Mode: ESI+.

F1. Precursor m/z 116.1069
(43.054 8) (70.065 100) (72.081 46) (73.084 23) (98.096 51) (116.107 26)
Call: Ion formula C6H14NO+; adduct and structure open. (p = 1.00). Elutes at 17.8 min. Energy setting: 50.
Assigned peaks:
  m/z 43.054 C3H7+ (loss of C3H7NO)
  m/z 70.065 C4H8N+ (loss of C2H6O)
  m/z 72.081 C4H10N+ (loss of C2H4O)
  m/z 98.096 C6H12N+ (loss of H2O)
  m/z 116.107 precursor

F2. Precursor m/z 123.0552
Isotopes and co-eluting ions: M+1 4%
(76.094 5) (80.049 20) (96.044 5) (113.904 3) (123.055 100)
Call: Likely formula C6H6N2O ([M+H]+, ion C6H7N2O+). (p = 0.95). Elutes at 17.8 min. Energy setting: 50.
Ranked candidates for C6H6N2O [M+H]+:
  Nicotinamide, NC(=O)c1cccnc1 (30%)
  Isonicotinamide, NC(=O)c1ccncc1 (30%)
  not listed (40%)
Assigned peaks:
  m/z 80.049 C5H6N+ (loss of HNCO)
  m/z 96.044 C5H6NO+ (loss of HCN)
  m/z 123.055 precursor

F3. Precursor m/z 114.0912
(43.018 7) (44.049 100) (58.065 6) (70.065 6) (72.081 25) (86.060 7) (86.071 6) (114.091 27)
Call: Ion formula C6H12NO+; adduct and structure open. (p = 0.97). Elutes at 17.8 min. Energy setting: 50.
Assigned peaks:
  m/z 43.018 C2H3O+ (loss of C4H9N)
  m/z 44.049 C2H6N+ (loss of C4H6O)
  m/z 58.065 C3H8N+ (loss of C3H4O)
  m/z 70.065 C4H8N+ (loss of C2H4O)
  m/z 72.081 C4H10N+ (loss of C2H2O)
  m/z 86.060 C4H8NO+ (loss of C2H4)
  m/z 114.091 precursor

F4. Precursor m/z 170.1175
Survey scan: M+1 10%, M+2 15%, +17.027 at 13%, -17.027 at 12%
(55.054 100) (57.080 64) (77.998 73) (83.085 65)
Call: Ion formula C9H16NO2+; adduct and structure open. (p = 0.98). Elutes at 17.8 min. Energy setting: 50.
Assigned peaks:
  m/z 55.054 C4H7+
  m/z 83.085 C6H11+ (loss of C3H5NO2)

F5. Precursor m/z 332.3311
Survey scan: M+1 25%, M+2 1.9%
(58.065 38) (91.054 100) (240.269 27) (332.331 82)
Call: [M]+ of C23H42N: Benzyl-dimethyl-tetradecylammonium, CCCCCCCCCCCCCC[N+](C)(C)Cc1ccccc1, or an isomer much like it. Likely class: Benzene and substituted derivatives. (p = 0.97). Elutes at 17.8 min. Energy setting: 50.
Ranked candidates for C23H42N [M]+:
  Benzyl-dimethyl-tetradecylammonium, CCCCCCCCCCCCCC[N+](C)(C)Cc1ccccc1 (97%)
  not listed (3%)
Assigned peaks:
  m/z 58.065 C3H8N+
  m/z 91.054 C7H7+
  m/z 240.269 C16H34N+ (loss of C7H8)
  m/z 332.331 precursor

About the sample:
Species: Homo sapiens (uninfected)
Mass spectrometer: Thermo Orbitrap Exploris 240
Dose: 41 µM
Material: red blood cells
Health: uninfected
Time: 12 h
This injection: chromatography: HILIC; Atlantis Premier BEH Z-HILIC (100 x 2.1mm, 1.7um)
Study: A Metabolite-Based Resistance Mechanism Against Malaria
